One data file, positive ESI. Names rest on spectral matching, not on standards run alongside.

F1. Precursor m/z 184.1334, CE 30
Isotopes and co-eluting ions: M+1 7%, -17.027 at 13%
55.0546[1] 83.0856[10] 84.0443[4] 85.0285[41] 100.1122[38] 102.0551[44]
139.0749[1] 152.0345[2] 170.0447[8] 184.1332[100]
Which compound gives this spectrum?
C10H18NO2+; most likely C10H17NO2 as [M+H]+. No structure assigned. Elutes at 1.0 min.
Assigned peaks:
184.1332: C10H18NO2+ (precursor)
102.0551: C4H8NO2+
100.1122: C6H14N+
85.0285: C4H5O2+
84.0443: C4H6NO+
83.0856: C6H11+
Possible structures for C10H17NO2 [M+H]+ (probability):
0.08 N-cyclohexyl-3-oxobutanamide, CC(=O)CC(=O)NC1CCCCC1
0.06 4-(cyclohexylamino)but-2-enoic acid, O=C(O)C=CCNC1CCCCC1
0.86 other

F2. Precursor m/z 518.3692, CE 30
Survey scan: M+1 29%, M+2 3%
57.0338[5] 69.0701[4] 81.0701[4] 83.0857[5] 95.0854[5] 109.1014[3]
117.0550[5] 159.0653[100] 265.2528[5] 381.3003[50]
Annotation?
Ion formula C27H52NO8+; adduct and structure open. Elutes at 0.9 min.
Assigned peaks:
381.3003: C23H41O4+
265.2528: C18H33O+
159.0653: C7H11O4+
117.0550: C5H9O3+
95.0854: C7H11+
83.0857: C6H11+
81.0701: C6H9+
69.0701: C5H9+
57.0338: C3H5O+

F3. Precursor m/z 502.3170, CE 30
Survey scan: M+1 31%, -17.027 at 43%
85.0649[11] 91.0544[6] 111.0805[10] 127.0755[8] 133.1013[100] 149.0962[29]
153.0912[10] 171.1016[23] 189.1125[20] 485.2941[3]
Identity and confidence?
C29H40O6, [M+NH4]+: CCCc1ccc(C2OC(C(O)CO)C3OC(c4ccc(CCC)cc4)OC(CCC)C3O2)cc1 or an isomer (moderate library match). Elutes at 1.0 min.
Assigned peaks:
189.1125: C9H17O4+
171.1016: C9H15O3+
153.0912: C9H13O2+
149.0962: C10H13O+
133.1013: C10H13+
91.0544: C7H7+
85.0649: C5H9O+

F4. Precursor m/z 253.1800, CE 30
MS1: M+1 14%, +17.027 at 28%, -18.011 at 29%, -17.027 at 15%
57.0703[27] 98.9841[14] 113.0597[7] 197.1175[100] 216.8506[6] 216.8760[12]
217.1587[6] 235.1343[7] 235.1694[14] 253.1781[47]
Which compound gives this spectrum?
Ion formula C15H25O3+; adduct and structure open. Elutes at 0.9 min.
Assigned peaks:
253.1781: C15H25O3+ (precursor)
235.1694: C15H23O2+
217.1587: C15H21O+
197.1175: C11H17O3+
113.0597: C6H9O2+
57.0703: C4H9+

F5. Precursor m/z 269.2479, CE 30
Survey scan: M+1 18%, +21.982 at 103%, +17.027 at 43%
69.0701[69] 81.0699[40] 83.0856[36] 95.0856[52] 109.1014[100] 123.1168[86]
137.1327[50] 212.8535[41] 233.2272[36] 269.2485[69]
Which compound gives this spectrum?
C17H33O2+; most likely C17H32O2 as [M+H]+. No structure assigned. Elutes at 0.9 min.
Assigned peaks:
269.2485: C17H33O2+ (precursor)
233.2272: C17H29+
137.1327: C10H17+
123.1168: C9H15+
109.1014: C8H13+
95.0856: C7H11+
83.0856: C6H11+
81.0699: C6H9+
69.0701: C5H9+
Possible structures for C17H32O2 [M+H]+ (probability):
0.16 CC(O)CC1C(C)(O)CCC2C(C)(C)CCCC21C
0.84 other

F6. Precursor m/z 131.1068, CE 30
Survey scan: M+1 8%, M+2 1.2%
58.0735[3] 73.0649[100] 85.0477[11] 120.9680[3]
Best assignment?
Ion formula C7H15O2+; adduct and structure open. Elutes at 1.0 min.
Assigned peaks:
73.0649: C4H9O+

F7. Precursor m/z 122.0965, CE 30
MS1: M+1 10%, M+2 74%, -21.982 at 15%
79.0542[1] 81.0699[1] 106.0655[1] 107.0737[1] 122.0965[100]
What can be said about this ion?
Ion formula C8H12N+; adduct and structure open. Elutes at 0.7 min.
Assigned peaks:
122.0965: C8H12N+ (precursor)
107.0737: C7H9N+•
106.0655: C7H8N+
81.0699: C6H9+
79.0542: C6H7+

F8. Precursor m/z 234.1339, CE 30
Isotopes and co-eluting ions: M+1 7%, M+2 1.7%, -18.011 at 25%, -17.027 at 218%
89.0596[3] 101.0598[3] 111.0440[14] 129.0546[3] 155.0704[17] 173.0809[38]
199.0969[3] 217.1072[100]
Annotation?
Ion formula C10H20NO5+; adduct and structure open. Elutes at 1.0 min.
Assigned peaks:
217.1072: C10H17O5+
173.0809: C8H13O4+
155.0704: C8H11O3+
111.0440: C6H7O2+

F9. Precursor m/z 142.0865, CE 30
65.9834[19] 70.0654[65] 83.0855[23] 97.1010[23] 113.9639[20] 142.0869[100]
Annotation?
Ion formula C7H12NO2+; adduct and structure open. Elutes at 0.8 min.
Assigned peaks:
142.0869: C7H12NO2+ (precursor)
83.0855: C6H11+
70.0654: C4H8N+

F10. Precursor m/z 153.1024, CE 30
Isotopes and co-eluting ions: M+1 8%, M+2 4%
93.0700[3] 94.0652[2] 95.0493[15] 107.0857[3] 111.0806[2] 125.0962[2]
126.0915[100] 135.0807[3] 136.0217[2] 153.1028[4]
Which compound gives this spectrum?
Ion formula C8H13N2O+; adduct and structure open. Elutes at 1.0 min.
Assigned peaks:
153.1028: C8H13N2O+ (precursor)
126.0915: C7H12NO+
95.0493: C6H7O+

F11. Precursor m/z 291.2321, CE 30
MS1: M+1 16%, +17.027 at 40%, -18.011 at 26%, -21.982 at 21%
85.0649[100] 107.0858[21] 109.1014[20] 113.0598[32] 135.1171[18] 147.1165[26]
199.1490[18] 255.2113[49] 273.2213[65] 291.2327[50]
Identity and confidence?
C19H31O2+; most likely C19H30O2 as [M+H]+. No structure assigned. Elutes at 0.9 min.
Assigned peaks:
291.2327: C19H31O2+ (precursor)
273.2213: C19H29O+
255.2113: C19H27+
147.1165: C11H15+
135.1171: C10H15+
113.0598: C6H9O2+
109.1014: C8H13+
107.0858: C8H11+
85.0649: C5H9O+

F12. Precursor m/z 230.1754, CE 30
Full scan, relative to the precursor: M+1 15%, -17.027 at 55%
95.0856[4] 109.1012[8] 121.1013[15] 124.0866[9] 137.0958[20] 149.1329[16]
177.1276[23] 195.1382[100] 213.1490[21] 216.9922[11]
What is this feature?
C12H24NO3+; most likely C12H20O3 as [M+NH4]+. No structure assigned. Elutes at 0.9 min.
Assigned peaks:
213.1490: C12H21O3+
195.1382: C12H19O2+
177.1276: C12H17O+
149.1329: C11H17+
137.0958: C9H13O+
121.1013: C9H13+
109.1012: C8H13+
95.0856: C7H11+

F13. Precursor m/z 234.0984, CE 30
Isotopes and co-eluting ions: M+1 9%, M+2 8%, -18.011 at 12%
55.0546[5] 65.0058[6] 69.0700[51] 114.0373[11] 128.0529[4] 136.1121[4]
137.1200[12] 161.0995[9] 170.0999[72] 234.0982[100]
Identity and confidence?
Ion formula C10H20NOS2+; adduct and structure open. Elutes at 1.0 min.
Assigned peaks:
234.0982: C10H20NOS2+ (precursor)
170.0999: C9H16NS+
161.0995: C8H17OS+
136.1121: C9H14N+
128.0529: C6H10NS+
114.0373: C5H8NS+
69.0700: C5H9+
65.0058: CH5OS+
55.0546: C4H7+

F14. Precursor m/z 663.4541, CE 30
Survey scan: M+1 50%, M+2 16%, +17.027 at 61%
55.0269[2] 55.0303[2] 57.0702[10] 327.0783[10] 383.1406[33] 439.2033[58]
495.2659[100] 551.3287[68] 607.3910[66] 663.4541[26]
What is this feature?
[M+H]+, C42H63O4P, CC(C)(C)c1ccc(OP(=O)(Oc2ccc(C(C)(C)C)cc2C(C)(C)C)Oc2ccc(C(C)(C)C)cc2C(C)(C)C)c(C(C)(C)C)c1, Tris(2,4-di-tert-butylphenyl)phosphate [level 2] Isomers are not excluded. Elutes at 0.9 min.
Assigned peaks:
663.4541: C42H64O4P+ (precursor)
607.3910: C38H56O4P+
551.3287: C34H48O4P+
495.2659: C30H40O4P+
439.2033: C26H32O4P+
383.1406: C22H24O4P+

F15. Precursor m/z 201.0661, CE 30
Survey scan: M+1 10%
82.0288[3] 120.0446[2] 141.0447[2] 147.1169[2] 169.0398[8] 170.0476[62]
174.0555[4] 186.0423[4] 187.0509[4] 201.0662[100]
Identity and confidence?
Ion formula C11H9N2O2+; adduct and structure open. Elutes at 1.0 min.
Assigned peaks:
201.0662: C11H9N2O2+ (precursor)
187.0509: C10H7N2O2+
174.0555: C10H8NO2+
170.0476: C10H6N2O+•
82.0288: C4H4NO+

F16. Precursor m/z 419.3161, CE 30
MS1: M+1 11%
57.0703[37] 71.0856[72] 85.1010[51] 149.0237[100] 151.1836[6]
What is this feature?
Formula only (level 4): ion C26H43O4+; adduct uncertain. Elutes at 0.9 min.
Assigned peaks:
149.0237: C8H5O3+
85.1010: C6H13+
71.0856: C5H11+
57.0703: C4H9+

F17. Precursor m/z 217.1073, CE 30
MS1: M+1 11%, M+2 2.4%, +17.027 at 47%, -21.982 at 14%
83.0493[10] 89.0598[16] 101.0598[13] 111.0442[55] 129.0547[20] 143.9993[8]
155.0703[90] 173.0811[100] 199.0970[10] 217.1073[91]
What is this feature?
Ion formula C10H17O5+; adduct and structure open. Elutes at 1.0 min.
Assigned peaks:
217.1073: C10H17O5+ (precursor)
199.0970: C10H15O4+
173.0811: C8H13O4+
155.0703: C8H11O3+
129.0547: C6H9O3+
111.0442: C6H7O2+
101.0598: C5H9O2+
89.0598: C4H9O2+
83.0493: C5H7O+

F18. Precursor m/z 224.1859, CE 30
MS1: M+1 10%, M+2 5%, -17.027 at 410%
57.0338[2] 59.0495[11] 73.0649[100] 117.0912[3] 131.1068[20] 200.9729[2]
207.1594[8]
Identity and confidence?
C10H26NO4+; most likely C10H22O4 as [M+NH4]+. No structure assigned. Elutes at 1.0 min.
Assigned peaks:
207.1594: C10H23O4+
131.1068: C7H15O2+
73.0649: C4H9O+
59.0495: C3H7O+
Possible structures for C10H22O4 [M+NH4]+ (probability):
0.25 COCC(C)OCC(C)OCC(C)O
0.75 other

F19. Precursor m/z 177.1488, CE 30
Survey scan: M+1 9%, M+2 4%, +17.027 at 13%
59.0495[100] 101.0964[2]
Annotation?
C9H21O3+; most likely C9H20O3 as [M+H]+. No structure assigned. Elutes at 1.0 min.
Assigned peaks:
59.0495: C3H7O+

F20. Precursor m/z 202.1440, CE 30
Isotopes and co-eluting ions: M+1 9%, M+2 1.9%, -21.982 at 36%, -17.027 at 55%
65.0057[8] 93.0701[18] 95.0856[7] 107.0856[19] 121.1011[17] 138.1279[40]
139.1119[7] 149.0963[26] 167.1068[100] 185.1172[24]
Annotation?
Ion formula C10H20NO3+; adduct and structure open. Elutes at 1.0 min.
Assigned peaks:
185.1172: C10H17O3+
167.1068: C10H15O2+
149.0963: C10H13O+
139.1119: C9H15O+
121.1011: C9H13+
107.0856: C8H11+
95.0856: C7H11+
93.0701: C7H9+

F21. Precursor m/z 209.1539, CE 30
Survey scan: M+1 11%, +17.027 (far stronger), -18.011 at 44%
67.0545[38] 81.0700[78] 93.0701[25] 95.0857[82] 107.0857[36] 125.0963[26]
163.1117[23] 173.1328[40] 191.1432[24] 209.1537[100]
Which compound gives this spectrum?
Ion formula C13H21O2+; adduct and structure open. Elutes at 1.0 min.
Assigned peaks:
209.1537: C13H21O2+ (precursor)
191.1432: C13H19O+
173.1328: C13H17+
163.1117: C11H15O+
125.0963: C8H13O+
107.0857: C8H11+
95.0857: C7H11+
93.0701: C7H9+
81.0700: C6H9+
67.0545: C5H7+

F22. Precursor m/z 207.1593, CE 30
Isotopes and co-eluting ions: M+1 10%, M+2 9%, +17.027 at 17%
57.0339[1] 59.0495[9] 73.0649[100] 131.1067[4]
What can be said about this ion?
C10H23O4+; most likely C10H22O4 as [M+H]+. No structure assigned. Elutes at 1.0 min.
Assigned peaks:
131.1067: C7H15O2+
73.0649: C4H9O+
59.0495: C3H7O+
Possible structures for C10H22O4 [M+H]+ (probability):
0.44 COCC(C)OCC(C)OCC(C)O
0.04 2-[2-(2-methoxypropoxy)propoxy]propan-1-ol, COC(C)COC(C)COC(C)CO
0.52 other

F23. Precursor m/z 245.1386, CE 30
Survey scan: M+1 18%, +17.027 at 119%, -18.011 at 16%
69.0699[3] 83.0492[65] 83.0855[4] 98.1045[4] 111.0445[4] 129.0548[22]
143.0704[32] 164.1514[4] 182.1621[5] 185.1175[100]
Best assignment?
C12H21O5+; most likely C12H20O5 as [M+H]+. No structure assigned. Elutes at 0.9 min.
Assigned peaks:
185.1175: C10H17O3+
143.0704: C7H11O3+
129.0548: C6H9O3+
83.0855: C6H11+
83.0492: C5H7O+

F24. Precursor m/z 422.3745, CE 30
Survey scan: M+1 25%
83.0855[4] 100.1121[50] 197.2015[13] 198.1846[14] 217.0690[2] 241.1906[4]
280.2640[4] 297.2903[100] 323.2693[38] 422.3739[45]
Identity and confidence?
C25H48N3O2+; most likely C25H47N3O2 as [M+H]+. No structure assigned. Elutes at 1.0 min.
Assigned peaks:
422.3739: C25H48N3O2+ (precursor)
323.2693: C19H35N2O2+
297.2903: C18H37N2O+
280.2640: C18H34NO+
241.1906: C13H25N2O2+
198.1846: C12H24NO+
197.2015: C12H25N2+
100.1121: C6H14N+
Possible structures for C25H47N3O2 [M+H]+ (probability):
0.23 O=C(CCCCCCCCCCCNC(=O)NC1CCCCC1)NC1CCCCC1 (in silico)
0.77 other

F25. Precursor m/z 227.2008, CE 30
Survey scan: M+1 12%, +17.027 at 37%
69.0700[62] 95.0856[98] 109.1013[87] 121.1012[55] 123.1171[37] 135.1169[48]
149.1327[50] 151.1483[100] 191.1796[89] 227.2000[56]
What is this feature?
Ion formula C14H27O2+; adduct and structure open. Elutes at 0.9 min.
Assigned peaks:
227.2000: C14H27O2+ (precursor)
191.1796: C14H23+
151.1483: C11H19+
149.1327: C11H17+
123.1171: C9H15+
121.1012: C9H13+
109.1013: C8H13+
95.0856: C7H11+
69.0700: C5H9+

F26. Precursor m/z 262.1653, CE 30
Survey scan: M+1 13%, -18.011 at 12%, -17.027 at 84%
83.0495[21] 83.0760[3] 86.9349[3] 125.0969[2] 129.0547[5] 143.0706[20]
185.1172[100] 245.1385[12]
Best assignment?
Ion formula C12H24NO5+; adduct and structure open. Elutes at 0.9 min.
Assigned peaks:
245.1385: C12H21O5+
185.1172: C10H17O3+
143.0706: C7H11O3+
129.0547: C6H9O3+
83.0495: C5H7O+

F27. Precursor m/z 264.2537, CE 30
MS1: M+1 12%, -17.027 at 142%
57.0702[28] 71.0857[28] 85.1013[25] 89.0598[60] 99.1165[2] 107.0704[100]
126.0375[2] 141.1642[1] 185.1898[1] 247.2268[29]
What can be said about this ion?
C14H34NO3+; most likely C14H30O3 as [M+NH4]+. No structure assigned. Elutes at 1.0 min.
Assigned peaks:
247.2268: C14H31O3+
107.0704: C4H11O3+
85.1013: C6H13+
71.0857: C5H11+
57.0702: C4H9+
Possible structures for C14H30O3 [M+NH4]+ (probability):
0.24 2-(2-decoxyethoxy)ethanol, CCCCCCCCCCOCCOCCO
0.08 2-[2-(8-methylnonoxy)ethoxy]ethanol, CC(C)CCCCCCCOCCOCCO
0.04 2-[2-(7-methylnonoxy)ethoxy]ethanol, CCC(C)CCCCCCOCCOCCO
0.64 other

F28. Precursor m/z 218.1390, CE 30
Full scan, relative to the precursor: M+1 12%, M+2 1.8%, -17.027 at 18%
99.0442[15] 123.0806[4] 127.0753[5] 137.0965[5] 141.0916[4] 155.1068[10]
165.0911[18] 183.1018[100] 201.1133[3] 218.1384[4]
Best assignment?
Ion formula C10H20NO4+; adduct and structure open. Elutes at 1.1 min.
Assigned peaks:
218.1384: C10H20NO4+ (precursor)
183.1018: C10H15O3+
165.0911: C10H13O2+
155.1068: C9H15O2+
141.0916: C8H13O2+
137.0965: C9H13O+
127.0753: C7H11O2+
99.0442: C5H7O2+

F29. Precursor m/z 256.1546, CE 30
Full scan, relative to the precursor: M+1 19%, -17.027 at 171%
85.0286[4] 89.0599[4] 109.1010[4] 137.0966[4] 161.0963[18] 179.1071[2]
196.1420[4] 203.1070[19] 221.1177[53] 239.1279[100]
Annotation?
Ion formula C13H22NO4+; adduct and structure open. Elutes at 1.1 min.
Assigned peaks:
239.1279: C13H19O4+
221.1177: C13H17O3+
203.1070: C13H15O2+
161.0963: C11H13O+
137.0966: C9H13O+
85.0286: C4H5O2+

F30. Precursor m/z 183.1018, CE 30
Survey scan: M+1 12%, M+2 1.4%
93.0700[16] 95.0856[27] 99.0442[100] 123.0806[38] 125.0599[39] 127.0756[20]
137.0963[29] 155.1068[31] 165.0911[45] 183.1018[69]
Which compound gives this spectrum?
Ion formula C10H15O3+; adduct and structure open. Possibly formed in the source. Elutes at 1.1 min.
Assigned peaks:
183.1018: C10H15O3+ (precursor)
165.0911: C10H13O2+
155.1068: C9H15O2+
137.0963: C9H13O+
127.0756: C7H11O2+
125.0599: C7H9O2+
123.0806: C8H11O+
99.0442: C5H7O2+
95.0856: C7H11+
93.0700: C7H9+

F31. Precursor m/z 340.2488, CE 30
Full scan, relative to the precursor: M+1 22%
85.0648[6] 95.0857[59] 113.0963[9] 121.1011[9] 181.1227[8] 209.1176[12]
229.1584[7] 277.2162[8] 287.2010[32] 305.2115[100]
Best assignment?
C19H34NO4+; most likely C19H30O4 as [M+NH4]+. No structure assigned. Elutes at 0.9 min.
Assigned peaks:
305.2115: C19H29O3+
287.2010: C19H27O2+
277.2162: C18H29O2+
229.1584: C16H21O+
209.1176: C12H17O3+
181.1227: C11H17O2+
121.1011: C9H13+
113.0963: C7H13O+
95.0857: C7H11+
85.0648: C5H9O+

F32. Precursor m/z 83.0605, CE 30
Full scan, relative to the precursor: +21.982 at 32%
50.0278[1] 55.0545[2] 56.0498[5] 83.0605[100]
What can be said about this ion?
C4H7N2+; most likely C4H6N2 as [M+H]+. No structure assigned. Elutes at 0.8 min.
Assigned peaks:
83.0605: C4H7N2+ (precursor)
56.0498: C3H6N+
Possible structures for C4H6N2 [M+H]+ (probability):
0.18 Fomepizole, Cc1cn[nH]c1
0.05 2-Methylimidazole, Cc1ncc[nH]1
0.05 1-Methylimidazole, Cn1ccnc1
0.72 other

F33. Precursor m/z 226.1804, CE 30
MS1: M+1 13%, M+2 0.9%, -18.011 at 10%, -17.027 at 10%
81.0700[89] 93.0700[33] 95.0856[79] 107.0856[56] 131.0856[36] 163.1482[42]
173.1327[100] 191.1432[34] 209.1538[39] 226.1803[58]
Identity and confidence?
Ion formula C13H24NO2+; adduct and structure open. Elutes at 0.9 min.
Assigned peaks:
226.1803: C13H24NO2+ (precursor)
209.1538: C13H21O2+
191.1432: C13H19O+
173.1327: C13H17+
163.1482: C12H19+
131.0856: C10H11+
107.0856: C8H11+
95.0856: C7H11+
93.0700: C7H9+
81.0700: C6H9+

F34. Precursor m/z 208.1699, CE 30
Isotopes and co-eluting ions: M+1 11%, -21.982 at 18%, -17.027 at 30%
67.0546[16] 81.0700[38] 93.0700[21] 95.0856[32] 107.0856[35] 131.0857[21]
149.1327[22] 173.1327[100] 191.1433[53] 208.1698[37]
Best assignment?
Ion formula C13H22NO+; adduct and structure open. Elutes at 1.0 min.
Assigned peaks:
208.1698: C13H22NO+ (precursor)
191.1433: C13H19O+
173.1327: C13H17+
149.1327: C11H17+
131.0857: C10H11+
107.0856: C8H11+
95.0856: C7H11+
93.0700: C7H9+
81.0700: C6H9+
67.0546: C5H7+

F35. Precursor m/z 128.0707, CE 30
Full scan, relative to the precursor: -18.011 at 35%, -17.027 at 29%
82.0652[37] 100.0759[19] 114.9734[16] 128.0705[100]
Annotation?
Ion formula C6H10NO2+; adduct and structure open. Class: Carboxylic acids and derivatives. Elutes at 0.8 min.
Assigned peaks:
128.0705: C6H10NO2+ (precursor)
100.0759: C5H10NO+
82.0652: C5H8N+
Possible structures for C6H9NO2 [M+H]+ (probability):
0.26 3,5-dimethyl-2,3-dihydro-1,4-oxazin-6-one, CC1=NC(C)COC1=O
0.74 other

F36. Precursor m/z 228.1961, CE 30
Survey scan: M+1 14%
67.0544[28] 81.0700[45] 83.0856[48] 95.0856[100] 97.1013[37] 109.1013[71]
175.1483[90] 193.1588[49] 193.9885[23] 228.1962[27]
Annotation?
Ion formula C13H26NO2+; adduct and structure open. Class: Fatty Acyls. Elutes at 1.0 min.
Assigned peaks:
228.1962: C13H26NO2+ (precursor)
193.1588: C13H21O+
175.1483: C13H19+
109.1013: C8H13+
97.1013: C7H13+
95.0856: C7H11+
83.0856: C6H11+
81.0700: C6H9+
67.0544: C5H7+

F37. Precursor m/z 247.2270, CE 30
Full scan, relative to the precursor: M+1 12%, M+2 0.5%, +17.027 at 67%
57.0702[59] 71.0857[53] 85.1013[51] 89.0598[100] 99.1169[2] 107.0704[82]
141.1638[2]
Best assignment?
Ion formula C14H31O3+; adduct and structure open. Class: Organooxygen compounds. Elutes at 1.0 min.
Assigned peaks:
107.0704: C4H11O3+
85.1013: C6H13+
71.0857: C5H11+
57.0702: C4H9+

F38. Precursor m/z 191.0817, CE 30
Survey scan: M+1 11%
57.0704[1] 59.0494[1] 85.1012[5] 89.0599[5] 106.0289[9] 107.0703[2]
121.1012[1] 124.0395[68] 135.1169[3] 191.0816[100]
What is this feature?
C10H11N2O2+; most likely C10H10N2O2 as [M+H]+. No structure assigned. Elutes at 1.0 min.
Assigned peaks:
191.0816: C10H11N2O2+ (precursor)
124.0395: C6H6NO2+
106.0289: C6H4NO+
Possible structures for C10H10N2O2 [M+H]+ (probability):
0.18 N#CCCCOC(=O)c1cccnc1 (in silico)
0.82 other

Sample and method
Species: Arabidopsis thaliana
MS platform: Thermo Q Exactive HF hybrid Orbitrap
This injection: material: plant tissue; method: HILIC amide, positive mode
Project: Arabidopsis Nit1 knockout metabolomics
Repository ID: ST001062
